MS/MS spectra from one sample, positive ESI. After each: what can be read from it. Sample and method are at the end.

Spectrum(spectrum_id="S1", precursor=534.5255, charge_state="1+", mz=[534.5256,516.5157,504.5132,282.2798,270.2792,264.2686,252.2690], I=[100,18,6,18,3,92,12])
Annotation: Composition C35H68NO2+; not identified further. Likely class: Sphingolipids. (p = 1.00). It comes off at 7.2 min.
Assigned peaks: 252.2690: C17H34N+ | 264.2686: C18H34N+ | 282.2798: C18H36NO+ | 504.5132: C34H66NO+ (loss of CH2O) | 516.5157: C35H66NO+ (loss of H2O) | 534.5256: precursor

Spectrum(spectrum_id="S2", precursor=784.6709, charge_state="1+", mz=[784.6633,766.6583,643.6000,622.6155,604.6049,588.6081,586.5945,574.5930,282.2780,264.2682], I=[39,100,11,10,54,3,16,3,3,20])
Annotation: Likely formula C46H89NO8 ([M+H]+, ion C46H90NO8+). (p = 1.00). It comes off at 7.9 min.
Assigned peaks: 264.2682: C18H34N+ | 586.5945: C40H76NO+ (loss of C6H14O7) | 604.6049: C40H78NO2+ (loss of C6H12O6) | 622.6155: C40H80NO3+ (loss of C6H10O5) | 643.6000: C43H79O3+ (loss of C3H11NO5) | 766.6583: C46H88NO7+ (loss of H2O) | 784.6633: precursor

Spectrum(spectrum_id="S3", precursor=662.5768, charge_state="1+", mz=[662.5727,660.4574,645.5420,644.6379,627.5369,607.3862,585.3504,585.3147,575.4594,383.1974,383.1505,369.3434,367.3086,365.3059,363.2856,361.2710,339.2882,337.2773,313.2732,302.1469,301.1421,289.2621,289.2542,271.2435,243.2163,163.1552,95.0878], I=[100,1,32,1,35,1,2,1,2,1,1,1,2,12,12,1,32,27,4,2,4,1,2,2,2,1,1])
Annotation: Composition C41H76NO5+; not identified further. Likely class: Glycerolipids. (p = 0.99). It comes off at 7.9 min.
Assigned peaks: 271.2435: C20H31+ | 289.2542: C20H33O+ | 313.2732: C19H37O3+ | 339.2882: C21H39O3+ | 365.3059: C23H41O3+ | 627.5369: C41H71O4+ (loss of H2O + NH3) | 645.5420: C41H73O5+ (loss of NH3) | 662.5727: precursor

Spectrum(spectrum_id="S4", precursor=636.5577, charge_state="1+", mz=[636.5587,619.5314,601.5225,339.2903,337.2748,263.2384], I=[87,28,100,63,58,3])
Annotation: Lipid: DG 18:1_18:2 (C39H70O5, [M+NH4]+). It comes off at 7.8 min.
Assigned peaks: 337.2748: C21H37O3+ | 339.2903: C21H39O3+ | 601.5225: C39H69O4+ (loss of H2O + NH3) | 619.5314: C39H71O5+ (loss of NH3) | 636.5587: precursor

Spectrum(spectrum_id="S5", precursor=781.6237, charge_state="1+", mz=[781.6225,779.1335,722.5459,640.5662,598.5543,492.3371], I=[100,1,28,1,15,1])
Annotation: Likely formula C43H87N2O6P ([M+Na]+, ion C43H87N2NaO6P+). Likely class: Sphingolipids. (p = 0.90). It comes off at 7.2 min.
Assigned peaks: 722.5459: C40H78NNaO6P+ (loss of C3H9N) | 781.6225: precursor

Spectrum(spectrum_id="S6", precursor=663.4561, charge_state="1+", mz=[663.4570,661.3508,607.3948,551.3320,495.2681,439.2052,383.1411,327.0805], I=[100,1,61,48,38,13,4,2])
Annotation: Tris(2,4-di-tert-butylphenyl)phosphate, C42H63O4P, [M+H]+, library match (level 2). SMILES CC(C)(C)c1ccc(OP(=O)(Oc2ccc(C(C)(C)C)cc2C(C)(C)C)Oc2ccc(C(C)(C)C)cc2C(C)(C)C)c(C(C)(C)C)c1. It comes off at 7.7 min.
Assigned peaks: 383.1411: C22H24O4P+ | 439.2052: C26H32O4P+ | 495.2681: C30H40O4P+ (loss of C12H24) | 551.3320: C34H48O4P+ (loss of C8H16) | 607.3948: C38H56O4P+ (loss of C4H8) | 663.4570: precursor

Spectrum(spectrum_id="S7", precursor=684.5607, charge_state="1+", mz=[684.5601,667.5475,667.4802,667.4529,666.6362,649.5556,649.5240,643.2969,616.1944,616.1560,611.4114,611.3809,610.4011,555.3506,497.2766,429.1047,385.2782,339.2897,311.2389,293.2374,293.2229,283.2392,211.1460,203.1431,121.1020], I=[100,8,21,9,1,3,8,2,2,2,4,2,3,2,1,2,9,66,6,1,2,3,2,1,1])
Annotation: Ion formula probably C43H74NO5+. It comes off at 7.6 min.
Assigned peaks: 311.2389: C22H31O+ | 339.2897: C21H39O3+ | 649.5240: C43H69O4+ (loss of H2O + NH3) | 684.5601: precursor

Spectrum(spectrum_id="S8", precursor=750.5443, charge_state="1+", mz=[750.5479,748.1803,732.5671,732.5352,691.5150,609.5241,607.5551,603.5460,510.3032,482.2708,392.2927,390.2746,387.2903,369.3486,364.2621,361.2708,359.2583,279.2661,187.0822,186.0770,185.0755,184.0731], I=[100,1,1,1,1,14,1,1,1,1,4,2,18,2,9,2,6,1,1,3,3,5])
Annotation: Composition C43H77NO7P+; not identified further. Likely class: Glycerophospholipids. (p = 1.00). It comes off at 7.0 min.
Assigned peaks: 184.0731: C5H15NO4P+ | 186.0770: C8H12NO4+ | 279.2661: C19H35O+ | 359.2583: C23H35O3+ | 361.2708: C23H37O3+ | 369.3486: C27H45+ | 387.2903: C25H39O3+ | 390.2746: C20H41NO4P+ | 609.5241: C41H69O3+ (loss of C2H8NO4P) | 732.5352: C43H75NO6P+ (loss of H2O) | 750.5479: precursor

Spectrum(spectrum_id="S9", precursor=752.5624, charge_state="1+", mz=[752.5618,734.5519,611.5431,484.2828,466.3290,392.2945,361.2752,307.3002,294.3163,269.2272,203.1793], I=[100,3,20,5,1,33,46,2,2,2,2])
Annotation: Lipid PE O-38:5 (C43H78NO7P, [M+H]+); chains and positions are not fixed. (p = 0.99). It comes off at 7.3 min.
Assigned peaks: 203.1793: C15H23+ | 294.3163: C20H40N+ | 307.3002: C21H39O+ | 361.2752: C23H37O3+ | 484.2828: C25H43NO6P+ | 611.5431: C41H71O3+ (loss of C2H8NO4P) | 734.5519: C43H77NO6P+ (loss of H2O) | 752.5618: precursor

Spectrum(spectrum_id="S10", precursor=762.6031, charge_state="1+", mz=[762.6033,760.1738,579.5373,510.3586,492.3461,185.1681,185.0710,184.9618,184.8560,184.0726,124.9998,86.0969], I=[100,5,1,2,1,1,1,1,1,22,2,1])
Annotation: Level 3: PC 34:0 | C42H84NO8P | [M+H]+. It comes off at 7.1 min.
Assigned peaks: 86.0969: C5H12N+ | 124.9998: C2H6O4P+ | 184.0726: C5H15NO4P+ | 492.3461: C25H51NO6P+ | 510.3586: C25H53NO7P+ | 762.6033: precursor

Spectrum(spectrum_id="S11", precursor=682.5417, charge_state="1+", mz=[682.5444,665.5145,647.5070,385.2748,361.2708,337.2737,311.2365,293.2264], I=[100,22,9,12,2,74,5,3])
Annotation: Fragments are those of a diacylglycerol. Mass fits DG 18:2_22:6, C43H68O5, as [M+NH4]+. Double-bond positions are not determined. It comes off at 7.2 min.
Assigned peaks: 293.2264: C22H29+ | 311.2365: C22H31O+ | 337.2737: C21H37O3+ | 385.2748: C25H37O3+ | 647.5070: C43H67O4+ (loss of H2O + NH3) | 665.5145: C43H69O5+ (loss of NH3) | 682.5444: precursor

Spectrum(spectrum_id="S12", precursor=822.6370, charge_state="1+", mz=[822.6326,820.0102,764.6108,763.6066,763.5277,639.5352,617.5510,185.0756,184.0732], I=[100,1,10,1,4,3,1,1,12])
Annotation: Lipid: PC O-40:5 (C48H88NO7P, [M+H]+). It comes off at 7.1 min.
Assigned peaks: 184.0732: C5H15NO4P+ | 617.5510: C40H73O4+ | 822.6326: precursor

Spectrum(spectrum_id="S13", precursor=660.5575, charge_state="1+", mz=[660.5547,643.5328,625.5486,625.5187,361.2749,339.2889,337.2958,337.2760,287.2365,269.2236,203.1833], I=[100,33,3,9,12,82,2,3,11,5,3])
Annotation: [M+NH4]+ of DG 18:1_20:4, C41H70O5 (rule-based lipid annotation). Double-bond positions are not determined. It comes off at 7.7 min.
Assigned peaks: 287.2365: C20H31O+ | 339.2889: C21H39O3+ | 361.2749: C23H37O3+ | 625.5187: C41H69O4+ (loss of H2O + NH3) | 643.5328: C41H71O5+ (loss of NH3) | 660.5547: precursor

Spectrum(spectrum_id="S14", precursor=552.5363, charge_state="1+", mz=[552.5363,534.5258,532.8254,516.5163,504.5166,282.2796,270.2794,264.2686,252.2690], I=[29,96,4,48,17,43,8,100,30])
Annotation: ceramide; Cer 18:1;O2/17:0; C35H69NO3; [M+H]+. Double-bond positions are not determined. It comes off at 7.2 min.
Assigned peaks: 252.2690: C17H34N+ | 264.2686: C18H34N+ | 270.2794: C17H36NO+ | 282.2796: C18H36NO+ | 504.5166: C34H66NO+ (loss of CH4O2) | 516.5163: C35H66NO+ (loss of 2 H2O) | 534.5258: C35H68NO2+ (loss of H2O) | 552.5363: precursor

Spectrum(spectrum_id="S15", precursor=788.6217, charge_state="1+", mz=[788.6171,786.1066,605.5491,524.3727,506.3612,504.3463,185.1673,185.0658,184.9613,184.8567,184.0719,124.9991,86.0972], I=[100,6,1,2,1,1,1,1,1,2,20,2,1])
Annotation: PC 36:1, C44H86NO8P, [M+H]+; phosphatidylcholine by its class-specific fragments. It comes off at 7.3 min.
Assigned peaks: 86.0972: C5H12N+ | 124.9991: C2H6O4P+ | 184.0719: C5H15NO4P+ | 524.3727: C26H55NO7P+ | 788.6171: precursor

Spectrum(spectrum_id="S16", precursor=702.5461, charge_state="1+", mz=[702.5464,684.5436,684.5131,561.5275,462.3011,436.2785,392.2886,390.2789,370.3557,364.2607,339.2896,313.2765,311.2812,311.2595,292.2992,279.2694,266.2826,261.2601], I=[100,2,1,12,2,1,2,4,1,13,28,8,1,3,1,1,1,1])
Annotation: Likely formula C39H76NO7P ([M+H]+, ion C39H77NO7P+). Likely class: Glycerophospholipids. (p = 1.00). It comes off at 7.2 min.
Assigned peaks: 279.2694: C19H35O+ | 311.2595: C19H35O3+ | 339.2896: C21H39O3+ | 390.2789: C20H41NO4P+ | 462.3011: C23H45NO6P+ | 561.5275: C37H69O3+ (loss of C2H8NO4P) | 702.5464: precursor

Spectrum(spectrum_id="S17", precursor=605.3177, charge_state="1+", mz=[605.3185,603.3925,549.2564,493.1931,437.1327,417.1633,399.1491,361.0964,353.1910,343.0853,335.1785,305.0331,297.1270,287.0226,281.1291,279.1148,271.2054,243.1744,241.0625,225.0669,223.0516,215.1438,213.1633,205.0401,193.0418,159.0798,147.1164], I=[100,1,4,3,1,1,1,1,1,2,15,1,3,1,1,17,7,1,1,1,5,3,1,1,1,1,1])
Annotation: Level 3: C33H50O6P2 | [M+H]+ | Bis (2,4-di-tert-butylphenyl) pentaerythritol diphosphite or isomer | c1c(C(C)(C)C)ccc(OP2OCC3(CO2)COP(Oc2ccc(C(C)(C)C)cc2C(C)(C)C)OC3)c1C(C)(C)C. It comes off at 7.5 min.
Assigned peaks: 159.0798: C11H11O+ | 213.1633: C16H21+ | 215.1438: C15H19O+ | 223.0516: C11H12O3P+ | 243.1744: C17H23O+ | 271.2054: C19H27O+ | 335.1785: C19H28O3P+ | 605.3185: precursor

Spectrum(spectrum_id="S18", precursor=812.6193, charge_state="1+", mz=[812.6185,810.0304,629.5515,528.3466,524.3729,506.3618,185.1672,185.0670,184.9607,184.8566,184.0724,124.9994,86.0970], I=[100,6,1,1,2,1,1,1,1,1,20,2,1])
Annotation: [M+H]+ of PC 38:3, C46H86NO8P (rule-based lipid annotation). It comes off at 7.1 min.
Assigned peaks: 86.0970: C5H12N+ | 124.9994: C2H6O4P+ | 184.0724: C5H15NO4P+ | 524.3729: C26H55NO7P+ | 528.3466: C28H51NO6P+ | 812.6185: precursor

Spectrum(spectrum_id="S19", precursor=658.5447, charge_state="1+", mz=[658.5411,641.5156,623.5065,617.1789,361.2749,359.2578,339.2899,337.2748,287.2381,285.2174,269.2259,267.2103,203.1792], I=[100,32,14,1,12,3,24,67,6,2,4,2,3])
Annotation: diacylglycerol; DG 38:6; C41H68O5; [M+NH4]+. It comes off at 7.3 min.
Assigned peaks: 269.2259: C20H29+ | 287.2381: C20H31O+ | 337.2748: C21H37O3+ | 339.2899: C21H39O3+ | 359.2578: C23H35O3+ | 361.2749: C23H37O3+ | 623.5065: C41H67O4+ (loss of H2O + NH3) | 641.5156: C41H69O5+ (loss of NH3) | 658.5411: precursor

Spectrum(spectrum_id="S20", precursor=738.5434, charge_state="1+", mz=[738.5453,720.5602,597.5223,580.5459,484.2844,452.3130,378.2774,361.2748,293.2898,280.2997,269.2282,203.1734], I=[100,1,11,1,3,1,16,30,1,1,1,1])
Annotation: Likely formula C42H76NO7P ([M+H]+, ion C42H77NO7P+). Likely class: Glycerophospholipids. (p = 0.99). It comes off at 7.0 min.
Assigned peaks: 269.2282: C20H29+ | 280.2997: C19H38N+ | 361.2748: C23H37O3+ | 484.2844: C25H43NO6P+ | 580.5459: C40H70NO+ (loss of C2H7O6P) | 597.5223: C40H69O3+ (loss of C2H8NO4P) | 738.5453: precursor

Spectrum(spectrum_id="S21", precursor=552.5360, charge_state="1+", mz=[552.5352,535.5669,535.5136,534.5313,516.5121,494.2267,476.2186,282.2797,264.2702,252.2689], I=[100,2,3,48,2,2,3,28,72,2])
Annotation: Fragments are those of a ceramide. Mass fits Cer 18:1;O2/17:0, C35H69NO3, as [M+H]+. It comes off at 7.9 min.
Assigned peaks: 264.2702: C18H34N+ | 282.2797: C18H36NO+ | 552.5352: precursor

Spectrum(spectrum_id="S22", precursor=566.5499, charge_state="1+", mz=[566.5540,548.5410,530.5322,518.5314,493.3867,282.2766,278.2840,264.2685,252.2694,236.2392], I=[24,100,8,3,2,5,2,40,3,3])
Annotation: Cer 18:1;O2/18:0, C36H71NO3, [M+H]+; ceramide by its class-specific fragments. It comes off at 7.5 min.
Assigned peaks: 264.2685: C18H34N+ | 530.5322: C36H68NO+ (loss of 2 H2O) | 548.5410: C36H70NO2+ (loss of H2O) | 566.5540: precursor

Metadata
Organism or sample type: Mus musculus
Treatment: high-fat diet plus streptozotocin
Material: plasma
Time: 24 weeks of age
Strain: C57BL/6
Title: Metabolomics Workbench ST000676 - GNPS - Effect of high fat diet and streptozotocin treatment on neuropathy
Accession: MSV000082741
